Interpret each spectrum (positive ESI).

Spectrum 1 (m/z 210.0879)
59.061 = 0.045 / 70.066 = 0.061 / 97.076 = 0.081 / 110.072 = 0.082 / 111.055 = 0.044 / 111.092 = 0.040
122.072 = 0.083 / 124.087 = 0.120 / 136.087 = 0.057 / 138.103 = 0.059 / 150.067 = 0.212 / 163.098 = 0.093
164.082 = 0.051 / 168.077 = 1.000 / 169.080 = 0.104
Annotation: Best ion formula, uncertain: C9H12N3O3+. Retention time: 7.8 min.
Assigned peaks: 168.077 C7H10N3O2+ (C2H2O lost) | 164.082 C8H10N3O+ (CH2O2 lost) | 150.067 C7H8N3O+ (C2H4O2 lost) | 138.103 C7H12N3+ (C2O3 lost) | 136.087 C7H10N3+ (C2H2O3 lost) | 124.087 C6H10N3+ (C3H2O3 lost) | 122.072 C6H8N3+ (C3H4O3 lost) | 111.092 C6H11N2+ (C3HNO3 lost) | 111.055 C5H7N2O+ (C4H5NO2 lost) | 110.072 C5H8N3+ (C4H4O3 lost) | 97.076 C5H9N2+ (C4H3NO3 lost) | 70.066 C4H8N+ (C5H4N2O3 lost) | 59.061 C2H7N2+ (C7H5NO3 lost)

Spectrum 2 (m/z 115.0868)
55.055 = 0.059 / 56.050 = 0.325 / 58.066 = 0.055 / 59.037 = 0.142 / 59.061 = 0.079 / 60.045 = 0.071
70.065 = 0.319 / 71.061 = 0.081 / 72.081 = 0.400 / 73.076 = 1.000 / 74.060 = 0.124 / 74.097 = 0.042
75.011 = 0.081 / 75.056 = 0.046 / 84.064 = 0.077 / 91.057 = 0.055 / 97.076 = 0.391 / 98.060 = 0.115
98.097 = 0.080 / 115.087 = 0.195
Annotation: Ion C5H11N2O+, likely [M+H]+ of C5H10N2O; structure open. Retention time: 7.9 min.
Assigned peaks: 115.087 C5H11N2O+ precursor | 98.060 C5H8NO+ (NH3 lost) | 97.076 C5H9N2+ (H2O lost) | 75.056 C2H7N2O+ (C3H4 lost) | 74.060 C3H8NO+ (C2H3N lost) | 73.076 C3H9N2+ (C2H2O lost) | 72.081 C4H10N+ (HNCO lost) | 71.061 C3H7N2+ (C2H4O lost) | 70.065 C4H8N+ (CH3NO lost) | 60.045 C2H6NO+ (C3H5N lost) | 59.061 C2H7N2+ (C3H4O lost) | 58.066 C3H8N+ (C2H3NO lost) | 56.050 C3H6N+ (C2H5NO lost) | 55.055 C4H7+ (CH4N2O lost)

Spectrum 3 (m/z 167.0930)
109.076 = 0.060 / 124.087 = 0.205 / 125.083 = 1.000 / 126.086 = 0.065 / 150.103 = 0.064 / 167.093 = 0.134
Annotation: The ion is C7H11N4O+. Retention time: 7.9 min.
Assigned peaks: 167.093 C7H11N4O+ precursor | 125.083 C5H9N4+ (C2H2O lost) | 124.087 C6H10N3+ (HNCO lost) | 109.076 C6H9N2+ (CH2N2O lost)

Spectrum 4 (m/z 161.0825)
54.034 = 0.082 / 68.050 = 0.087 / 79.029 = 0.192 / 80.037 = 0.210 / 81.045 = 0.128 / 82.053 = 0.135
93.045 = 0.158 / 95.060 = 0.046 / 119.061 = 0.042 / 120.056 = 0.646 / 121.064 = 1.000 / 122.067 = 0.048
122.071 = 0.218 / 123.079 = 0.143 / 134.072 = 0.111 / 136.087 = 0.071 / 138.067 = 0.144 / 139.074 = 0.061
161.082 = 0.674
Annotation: The ion is C8H9N4+. Retention time: 7.9 min.
Assigned peaks: 161.082 C8H9N4+ precursor | 134.072 C7H8N3+ (HCN lost) | 122.071 C6H8N3+ (C2HN lost) | 121.064 C6H7N3+• | 120.056 C6H6N3+ (C2H3N lost) | 119.061 C7H7N2+ (CH2N2 lost) | 95.060 C5H7N2+ (C3H2N2 lost) | 93.045 C5H5N2+ (C3H4N2 lost) | 81.045 C4H5N2+ (C4H4N2 lost) | 80.037 C4H4N2+• | 79.029 C4H3N2+ (C4H6N2 lost) | 68.050 C4H6N+ (C4H3N3 lost) | 54.034 C3H4N+ (C5H5N3 lost)

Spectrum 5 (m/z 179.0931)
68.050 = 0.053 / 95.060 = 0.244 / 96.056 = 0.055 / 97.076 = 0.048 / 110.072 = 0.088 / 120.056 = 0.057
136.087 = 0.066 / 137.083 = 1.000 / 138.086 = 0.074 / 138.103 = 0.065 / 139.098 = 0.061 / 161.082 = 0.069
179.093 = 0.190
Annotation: The ion is C8H11N4O+. Retention time: 7.9 min.
Assigned peaks: 179.093 C8H11N4O+ precursor | 161.082 C8H9N4+ (H2O lost) | 137.083 C6H9N4+ (C2H2O lost) | 136.087 C7H10N3+ (HNCO lost) | 120.056 C6H6N3+ (C2H5NO lost) | 110.072 C5H8N3+ (C3H3NO lost) | 97.076 C5H9N2+ (C3H2N2O lost) | 96.056 C4H6N3+ (C4H5NO lost) | 95.060 C5H7N2+ (C3H4N2O lost) | 68.050 C4H6N+ (C4H5N3O lost)

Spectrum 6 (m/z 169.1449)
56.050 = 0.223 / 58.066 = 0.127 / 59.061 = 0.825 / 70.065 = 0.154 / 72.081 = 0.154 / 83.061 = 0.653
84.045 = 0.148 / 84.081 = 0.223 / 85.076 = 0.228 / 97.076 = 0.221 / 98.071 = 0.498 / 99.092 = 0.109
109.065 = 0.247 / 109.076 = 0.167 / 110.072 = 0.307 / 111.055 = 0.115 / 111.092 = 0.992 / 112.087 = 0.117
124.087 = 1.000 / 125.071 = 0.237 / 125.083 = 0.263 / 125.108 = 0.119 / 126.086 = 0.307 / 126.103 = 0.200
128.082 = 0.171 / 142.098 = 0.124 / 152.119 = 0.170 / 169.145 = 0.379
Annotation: Ion C8H17N4+, likely [M+H]+ of C8H16N4; structure open. Retention time: 7.9 min.
Assigned peaks: 169.145 C8H17N4+ precursor | 152.119 C8H14N3+ (NH3 lost) | 126.103 C6H12N3+ (C2H5N lost) | 125.108 C7H13N2+ (CH4N2 lost) | 125.083 C5H9N4+ (C3H8 lost) | 124.087 C6H10N3+ (C2H7N lost) | 112.087 C5H10N3+ (C3H7N lost) | 111.092 C6H11N2+ (C2H6N2 lost) | 110.072 C5H8N3+ (C3H9N lost) | 109.076 C6H9N2+ (C2H8N2 lost) | 99.092 C5H11N2+ (C3H6N2 lost) | 98.071 C4H8N3+ (C4H9N lost) | 97.076 C5H9N2+ (C3H8N2 lost) | 85.076 C4H9N2+ (C4H8N2 lost) | 84.081 C5H10N+ (C3H7N3 lost) | 83.061 C4H7N2+ (C4H10N2 lost) | 72.081 C4H10N+ (C4H7N3 lost) | 70.065 C4H8N+ (C4H9N3 lost) | 59.061 C2H7N2+ (C6H10N2 lost) | 58.066 C3H8N+ (C5H9N3 lost) | 56.050 C3H6N+ (C5H11N3 lost)

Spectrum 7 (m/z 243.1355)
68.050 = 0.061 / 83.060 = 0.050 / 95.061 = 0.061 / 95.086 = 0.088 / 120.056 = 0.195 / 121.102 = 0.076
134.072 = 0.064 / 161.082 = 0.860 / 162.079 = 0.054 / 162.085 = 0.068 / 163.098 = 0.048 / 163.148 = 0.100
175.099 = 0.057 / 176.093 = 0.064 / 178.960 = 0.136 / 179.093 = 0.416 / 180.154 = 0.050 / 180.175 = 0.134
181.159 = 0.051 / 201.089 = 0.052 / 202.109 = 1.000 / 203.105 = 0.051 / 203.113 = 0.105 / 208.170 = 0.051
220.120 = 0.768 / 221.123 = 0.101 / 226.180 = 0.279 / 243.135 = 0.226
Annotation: The ion is C12H15N6+. Another ion of the same compound would help confirm this. Retention time: 8.0 min.
Assigned peaks: 243.135 C12H15N6+ precursor | 203.105 C9H11N6+ (C3H4 lost) | 202.109 C10H12N5+ (C2H3N lost) | 201.089 C9H9N6+ (C3H6 lost) | 176.093 C8H10N5+ (C4H5N lost) | 175.099 C9H11N4+ (C3H4N2 lost) | 163.098 C8H11N4+ (C4H4N2 lost) | 161.082 C8H9N4+ (C4H6N2 lost) | 134.072 C7H8N3+ (C5H7N3 lost) | 120.056 C6H6N3+ (C6H9N3 lost) | 95.086 C7H11+ (C5H4N6 lost) | 95.061 C5H7N2+ (C7H8N4 lost) | 83.060 C4H7N2+ (C8H8N4 lost) | 68.050 C4H6N+ (C8H9N5 lost)

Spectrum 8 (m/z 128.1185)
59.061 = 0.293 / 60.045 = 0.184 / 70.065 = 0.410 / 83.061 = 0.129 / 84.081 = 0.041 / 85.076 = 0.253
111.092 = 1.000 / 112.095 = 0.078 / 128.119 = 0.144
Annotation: The ion is C6H14N3+. Retention time: 8.0 min.
Assigned peaks: 128.119 C6H14N3+ precursor | 111.092 C6H11N2+ (NH3 lost) | 85.076 C4H9N2+ (C2H5N lost) | 84.081 C5H10N+ (CH4N2 lost) | 83.061 C4H7N2+ (C2H7N lost) | 70.065 C4H8N+ (C2H6N2 lost) | 59.061 C2H7N2+ (C4H7N lost)
Ranked candidates for C6H13N3 [M+H]+: 10% 2-(2-methyl-4,5-dihydroimidazol-1-yl)ethanamine, CC1=NCCN1CCN | 90% not listed

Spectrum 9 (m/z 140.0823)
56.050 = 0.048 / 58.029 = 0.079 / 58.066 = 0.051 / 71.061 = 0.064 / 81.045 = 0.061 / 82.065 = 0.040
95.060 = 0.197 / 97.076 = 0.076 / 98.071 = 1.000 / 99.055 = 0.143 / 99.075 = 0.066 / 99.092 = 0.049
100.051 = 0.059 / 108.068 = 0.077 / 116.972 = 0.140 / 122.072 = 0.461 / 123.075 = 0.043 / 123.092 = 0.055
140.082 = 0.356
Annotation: The ion is C6H10N3O+. Retention time: 8.1 min.
Assigned peaks: 140.082 C6H10N3O+ precursor | 122.072 C6H8N3+ (H2O lost) | 100.051 C3H6N3O+ (C3H4 lost) | 99.055 C4H7N2O+ (C2H3N lost) | 98.071 C4H8N3+ (C2H2O lost) | 97.076 C5H9N2+ (HNCO lost) | 95.060 C5H7N2+ (CH3NO lost) | 82.065 C5H8N+ (CH2N2O lost) | 81.045 C4H5N2+ (C2H5NO lost) | 71.061 C3H7N2+ (C3H3NO lost) | 58.066 C3H8N+ (C3H2N2O lost) | 58.029 C2H4NO+ (C4H6N2 lost) | 56.050 C3H6N+ (C3H4N2O lost)

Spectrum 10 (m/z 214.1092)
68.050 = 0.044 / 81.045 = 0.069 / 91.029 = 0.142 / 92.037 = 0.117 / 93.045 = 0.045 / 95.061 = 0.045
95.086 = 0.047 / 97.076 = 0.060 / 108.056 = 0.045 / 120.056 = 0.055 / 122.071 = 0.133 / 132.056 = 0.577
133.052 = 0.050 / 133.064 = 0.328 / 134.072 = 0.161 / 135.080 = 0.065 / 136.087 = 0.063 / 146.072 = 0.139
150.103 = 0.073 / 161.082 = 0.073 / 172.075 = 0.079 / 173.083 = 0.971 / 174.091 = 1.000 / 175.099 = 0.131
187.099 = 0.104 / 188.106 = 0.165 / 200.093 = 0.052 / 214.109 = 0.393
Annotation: The ion is C11H12N5+. Retention time: 8.1 min.
Assigned peaks: 214.109 C11H12N5+ precursor | 200.093 C10H10N5+ (CH2 lost) | 188.106 C10H12N4+• | 187.099 C10H11N4+ (HCN lost) | 174.091 C9H10N4+• | 173.083 C9H9N4+ (C2H3N lost) | 161.082 C8H9N4+ (C3H3N lost) | 146.072 C8H8N3+ (C3H4N2 lost) | 136.087 C7H10N3+ (C4H2N2 lost) | 134.072 C7H8N3+ (C4H4N2 lost) | 133.064 C7H7N3+• | 133.052 C6H5N4+ (C5H7N lost) | 132.056 C7H6N3+ (C4H6N2 lost) | 122.071 C6H8N3+ (C5H4N2 lost) | 120.056 C6H6N3+ (C5H6N2 lost) | 108.056 C5H6N3+ (C6H6N2 lost) | 97.076 C5H9N2+ (C6H3N3 lost) | 95.061 C5H7N2+ (C6H5N3 lost) | 93.045 C5H5N2+ (C6H7N3 lost) | 92.037 C5H4N2+• | 91.029 C5H3N2+ (C6H9N3 lost) | 81.045 C4H5N2+ (C7H7N3 lost) | 68.050 C4H6N+ (C7H6N4 lost)

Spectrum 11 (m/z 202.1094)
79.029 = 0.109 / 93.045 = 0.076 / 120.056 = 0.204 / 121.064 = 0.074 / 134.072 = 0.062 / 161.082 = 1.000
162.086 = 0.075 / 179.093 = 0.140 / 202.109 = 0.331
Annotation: The ion is C10H12N5+. Retention time: 8.1 min.
Assigned peaks: 202.109 C10H12N5+ precursor | 161.082 C8H9N4+ (C2H3N lost) | 134.072 C7H8N3+ (C3H4N2 lost) | 120.056 C6H6N3+ (C4H6N2 lost) | 93.045 C5H5N2+ (C5H7N3 lost) | 79.029 C4H3N2+ (C6H9N3 lost)

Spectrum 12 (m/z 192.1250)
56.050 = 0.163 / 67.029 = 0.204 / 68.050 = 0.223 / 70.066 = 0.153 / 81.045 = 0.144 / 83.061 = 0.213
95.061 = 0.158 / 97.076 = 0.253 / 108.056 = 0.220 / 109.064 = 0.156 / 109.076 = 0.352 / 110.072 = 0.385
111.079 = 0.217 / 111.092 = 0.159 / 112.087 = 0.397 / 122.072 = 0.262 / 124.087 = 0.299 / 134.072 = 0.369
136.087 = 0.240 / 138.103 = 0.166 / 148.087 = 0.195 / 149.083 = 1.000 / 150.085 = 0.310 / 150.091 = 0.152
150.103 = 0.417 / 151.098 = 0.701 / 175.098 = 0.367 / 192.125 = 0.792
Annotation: Best ion formula, uncertain: C9H14N5+. Retention time: 8.2 min.
Assigned peaks: 192.125 C9H14N5+ precursor | 175.098 C9H11N4+ (NH3 lost) | 151.098 C7H11N4+ (C2H3N lost) | 150.103 C8H12N3+ (CH2N2 lost) | 150.091 C7H10N4+• | 149.083 C7H9N4+ (C2H5N lost) | 148.087 C8H10N3+ (CH4N2 lost) | 138.103 C7H12N3+ (C2H2N2 lost) | 136.087 C7H10N3+ (C2H4N2 lost) | 134.072 C7H8N3+ (C2H6N2 lost) | 124.087 C6H10N3+ (C3H4N2 lost) | 122.072 C6H8N3+ (C3H6N2 lost) | 112.087 C5H10N3+ (C4H4N2 lost) | 111.092 C6H11N2+ (C3H3N3 lost) | 110.072 C5H8N3+ (C4H6N2 lost) | 109.076 C6H9N2+ (C3H5N3 lost) | 109.064 C5H7N3+• | 108.056 C5H6N3+ (C4H8N2 lost) | 97.076 C5H9N2+ (C4H5N3 lost) | 95.061 C5H7N2+ (C4H7N3 lost) | 83.061 C4H7N2+ (C5H7N3 lost) | 81.045 C4H5N2+ (C5H9N3 lost) | 70.066 C4H8N+ (C5H6N4 lost) | 68.050 C4H6N+ (C5H8N4 lost) | 67.029 C3H3N2+ (C6H11N3 lost) | 56.050 C3H6N+ (C6H8N4 lost)

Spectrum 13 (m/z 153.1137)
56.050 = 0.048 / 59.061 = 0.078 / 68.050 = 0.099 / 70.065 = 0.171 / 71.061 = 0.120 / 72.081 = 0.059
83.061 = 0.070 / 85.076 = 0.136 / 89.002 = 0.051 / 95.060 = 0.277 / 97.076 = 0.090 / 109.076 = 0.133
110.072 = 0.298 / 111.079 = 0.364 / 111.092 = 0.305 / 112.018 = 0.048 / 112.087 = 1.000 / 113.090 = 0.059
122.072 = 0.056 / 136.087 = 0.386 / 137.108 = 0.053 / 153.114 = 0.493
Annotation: The ion is C7H13N4+. Retention time: 8.2 min.
Assigned peaks: 153.114 C7H13N4+ precursor | 136.087 C7H10N3+ (NH3 lost) | 122.072 C6H8N3+ (CH5N lost) | 112.087 C5H10N3+ (C2H3N lost) | 111.092 C6H11N2+ (CH2N2 lost) | 110.072 C5H8N3+ (C2H5N lost) | 109.076 C6H9N2+ (CH4N2 lost) | 97.076 C5H9N2+ (C2H4N2 lost) | 95.060 C5H7N2+ (C2H6N2 lost) | 85.076 C4H9N2+ (C3H4N2 lost) | 83.061 C4H7N2+ (C3H6N2 lost) | 72.081 C4H10N+ (C3H3N3 lost) | 71.061 C3H7N2+ (C4H6N2 lost) | 70.065 C4H8N+ (C3H5N3 lost) | 68.050 C4H6N+ (C3H7N3 lost) | 59.061 C2H7N2+ (C5H6N2 lost) | 56.050 C3H6N+ (C4H7N3 lost)

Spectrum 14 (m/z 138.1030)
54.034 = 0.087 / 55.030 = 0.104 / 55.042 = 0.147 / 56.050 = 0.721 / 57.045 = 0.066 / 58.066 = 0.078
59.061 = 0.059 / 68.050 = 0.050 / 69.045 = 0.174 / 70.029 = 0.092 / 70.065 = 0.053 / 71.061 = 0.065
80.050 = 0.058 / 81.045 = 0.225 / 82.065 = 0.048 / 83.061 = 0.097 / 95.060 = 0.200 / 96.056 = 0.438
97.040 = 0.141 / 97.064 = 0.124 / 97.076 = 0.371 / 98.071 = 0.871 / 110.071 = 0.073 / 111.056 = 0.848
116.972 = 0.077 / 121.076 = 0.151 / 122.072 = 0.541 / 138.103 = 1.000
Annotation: The ion is C7H12N3+. Retention time: 8.2 min.
Assigned peaks: 138.103 C7H12N3+ precursor | 122.072 C6H8N3+ (CH4 lost) | 121.076 C7H9N2+ (NH3 lost) | 110.071 C5H8N3+ (C2H4 lost) | 98.071 C4H8N3+ (C3H4 lost) | 97.076 C5H9N2+ (C2H3N lost) | 96.056 C4H6N3+ (C3H6 lost) | 95.060 C5H7N2+ (C2H5N lost) | 83.061 C4H7N2+ (C3H5N lost) | 82.065 C5H8N+ (C2H4N2 lost) | 81.045 C4H5N2+ (C3H7N lost) | 80.050 C5H6N+ (C2H6N2 lost) | 71.061 C3H7N2+ (C4H5N lost) | 70.065 C4H8N+ (C3H4N2 lost) | 69.045 C3H5N2+ (C4H7N lost) | 68.050 C4H6N+ (C3H6N2 lost) | 59.061 C2H7N2+ (C5H5N lost) | 58.066 C3H8N+ (C4H4N2 lost) | 57.045 C2H5N2+ (C5H7N lost) | 56.050 C3H6N+ (C4H6N2 lost) | 55.030 C2H3N2+ (C5H9N lost) | 54.034 C3H4N+ (C4H8N2 lost)

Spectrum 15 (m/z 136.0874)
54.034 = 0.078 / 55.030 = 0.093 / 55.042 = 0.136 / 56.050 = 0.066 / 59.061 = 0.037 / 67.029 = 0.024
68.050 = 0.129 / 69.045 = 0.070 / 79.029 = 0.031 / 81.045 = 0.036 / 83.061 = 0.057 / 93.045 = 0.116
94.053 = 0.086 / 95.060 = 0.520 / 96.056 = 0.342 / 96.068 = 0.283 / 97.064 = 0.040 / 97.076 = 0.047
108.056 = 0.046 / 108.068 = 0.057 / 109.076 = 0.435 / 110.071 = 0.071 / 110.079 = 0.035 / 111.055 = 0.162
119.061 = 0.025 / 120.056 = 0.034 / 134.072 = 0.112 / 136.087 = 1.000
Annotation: The ion is C7H10N3+. Retention time: 8.2 min.
Assigned peaks: 136.087 C7H10N3+ precursor | 120.056 C6H6N3+ (CH4 lost) | 119.061 C7H7N2+ (NH3 lost) | 110.071 C5H8N3+ (C2H2 lost) | 109.076 C6H9N2+ (HCN lost) | 108.068 C6H8N2+• | 108.056 C5H6N3+ (C2H4 lost) | 97.076 C5H9N2+ (C2HN lost) | 96.056 C4H6N3+ (C3H4 lost) | 95.060 C5H7N2+ (C2H3N lost) | 94.053 C5H6N2+• | 93.045 C5H5N2+ (C2H5N lost) | 83.061 C4H7N2+ (C3H3N lost) | 81.045 C4H5N2+ (C3H5N lost) | 79.029 C4H3N2+ (C3H7N lost) | 69.045 C3H5N2+ (C4H5N lost) | 68.050 C4H6N+ (C3H4N2 lost) | 67.029 C3H3N2+ (C4H7N lost) | 59.061 C2H7N2+ (C5H3N lost) | 56.050 C3H6N+ (C4H4N2 lost) | 55.030 C2H3N2+ (C5H7N lost) | 54.034 C3H4N+ (C4H6N2 lost)

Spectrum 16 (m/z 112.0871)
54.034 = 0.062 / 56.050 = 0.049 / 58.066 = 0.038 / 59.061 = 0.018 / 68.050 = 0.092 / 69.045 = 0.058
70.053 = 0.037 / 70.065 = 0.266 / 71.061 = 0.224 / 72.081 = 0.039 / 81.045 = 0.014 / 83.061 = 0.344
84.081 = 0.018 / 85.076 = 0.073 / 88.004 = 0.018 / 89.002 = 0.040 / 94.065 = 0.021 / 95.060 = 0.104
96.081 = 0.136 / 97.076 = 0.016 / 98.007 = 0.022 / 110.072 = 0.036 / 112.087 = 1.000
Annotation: The ion is C5H10N3+. Retention time: 8.2 min.
Assigned peaks: 112.087 C5H10N3+ precursor | 95.060 C5H7N2+ (NH3 lost) | 85.076 C4H9N2+ (HCN lost) | 83.061 C4H7N2+ (CH3N lost) | 81.045 C4H5N2+ (CH5N lost) | 72.081 C4H10N+ (CN2 lost) | 71.061 C3H7N2+ (C2H3N lost) | 70.065 C4H8N+ (CH2N2 lost) | 69.045 C3H5N2+ (C2H5N lost) | 68.050 C4H6N+ (CH4N2 lost) | 59.061 C2H7N2+ (C3H3N lost) | 58.066 C3H8N+ (C2H2N2 lost) | 56.050 C3H6N+ (C2H4N2 lost) | 54.034 C3H4N+ (C2H6N2 lost)

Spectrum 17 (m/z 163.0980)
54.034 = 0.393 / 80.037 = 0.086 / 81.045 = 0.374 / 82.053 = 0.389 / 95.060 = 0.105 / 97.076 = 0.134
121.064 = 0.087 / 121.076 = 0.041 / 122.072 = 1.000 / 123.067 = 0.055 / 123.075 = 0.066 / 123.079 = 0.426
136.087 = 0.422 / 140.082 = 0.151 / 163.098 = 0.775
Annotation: The ion is C8H11N4+. Retention time: 8.3 min.
Assigned peaks: 163.098 C8H11N4+ precursor | 136.087 C7H10N3+ (HCN lost) | 123.079 C6H9N3+• | 123.067 C5H7N4+ (C3H4 lost) | 122.072 C6H8N3+ (C2H3N lost) | 121.076 C7H9N2+ (CH2N2 lost) | 97.076 C5H9N2+ (C3H2N2 lost) | 95.060 C5H7N2+ (C3H4N2 lost) | 81.045 C4H5N2+ (C4H6N2 lost) | 54.034 C3H4N+ (C5H7N3 lost)

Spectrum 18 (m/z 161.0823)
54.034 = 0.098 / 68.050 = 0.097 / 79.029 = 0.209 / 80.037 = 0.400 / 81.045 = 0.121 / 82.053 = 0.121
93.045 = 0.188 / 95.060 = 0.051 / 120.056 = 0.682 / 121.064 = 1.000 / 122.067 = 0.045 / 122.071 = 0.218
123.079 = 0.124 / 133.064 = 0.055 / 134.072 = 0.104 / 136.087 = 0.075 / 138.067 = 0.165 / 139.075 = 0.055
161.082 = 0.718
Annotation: The ion is C8H9N4+. Retention time: 8.3 min.
Assigned peaks: 161.082 C8H9N4+ precursor | 134.072 C7H8N3+ (HCN lost) | 122.071 C6H8N3+ (C2HN lost) | 121.064 C6H7N3+• | 120.056 C6H6N3+ (C2H3N lost) | 95.060 C5H7N2+ (C3H2N2 lost) | 93.045 C5H5N2+ (C3H4N2 lost) | 81.045 C4H5N2+ (C4H4N2 lost) | 80.037 C4H4N2+• | 79.029 C4H3N2+ (C4H6N2 lost) | 68.050 C4H6N+ (C4H3N3 lost) | 54.034 C3H4N+ (C5H5N3 lost)

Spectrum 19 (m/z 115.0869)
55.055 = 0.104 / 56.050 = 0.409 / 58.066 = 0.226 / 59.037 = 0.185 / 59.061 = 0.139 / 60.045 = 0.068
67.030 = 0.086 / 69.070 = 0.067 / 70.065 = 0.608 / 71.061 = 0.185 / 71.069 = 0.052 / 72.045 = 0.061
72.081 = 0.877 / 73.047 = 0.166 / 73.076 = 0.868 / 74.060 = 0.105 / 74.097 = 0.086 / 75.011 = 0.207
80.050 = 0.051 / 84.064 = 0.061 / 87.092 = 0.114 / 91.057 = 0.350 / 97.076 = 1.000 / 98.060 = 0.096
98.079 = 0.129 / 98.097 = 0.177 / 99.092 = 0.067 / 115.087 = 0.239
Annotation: Ion C5H11N2O+, likely [M+H]+ of C5H10N2O; structure open. Retention time: 8.4 min.
Assigned peaks: 115.087 C5H11N2O+ precursor | 98.060 C5H8NO+ (NH3 lost) | 97.076 C5H9N2+ (H2O lost) | 87.092 C4H11N2+ (CO lost) | 80.050 C5H6N+ (H2O + NH3 lost) | 74.060 C3H8NO+ (C2H3N lost) | 73.076 C3H9N2+ (C2H2O lost) | 72.081 C4H10N+ (HNCO lost) | 72.045 C3H6NO+ (C2H5N lost) | 71.061 C3H7N2+ (C2H4O lost) | 70.065 C4H8N+ (CH3NO lost) | 67.030 C3H3N2+ (C2H8O lost) | 60.045 C2H6NO+ (C3H5N lost) | 59.061 C2H7N2+ (C3H4O lost) | 58.066 C3H8N+ (C2H3NO lost) | 56.050 C3H6N+ (C2H5NO lost) | 55.055 C4H7+ (CH4N2O lost)

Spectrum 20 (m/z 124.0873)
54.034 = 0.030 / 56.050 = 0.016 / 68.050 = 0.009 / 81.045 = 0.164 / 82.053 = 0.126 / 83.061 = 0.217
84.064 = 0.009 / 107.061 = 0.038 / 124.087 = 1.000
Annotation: The ion is C6H10N3+. Retention time: 8.4 min.
Assigned peaks: 124.087 C6H10N3+ precursor | 107.061 C6H7N2+ (NH3 lost) | 83.061 C4H7N2+ (C2H3N lost) | 81.045 C4H5N2+ (C2H5N lost) | 68.050 C4H6N+ (C2H4N2 lost) | 56.050 C3H6N+ (C3H4N2 lost) | 54.034 C3H4N+ (C3H6N2 lost)

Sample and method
Organism or sample type: Rattus norvegicus
Mass spectrometer: Q Exactive
Run details: sex: female
Project: Nicotine Feeding Response Metabolomics
Tags: nicotine, untargetted metabolomics
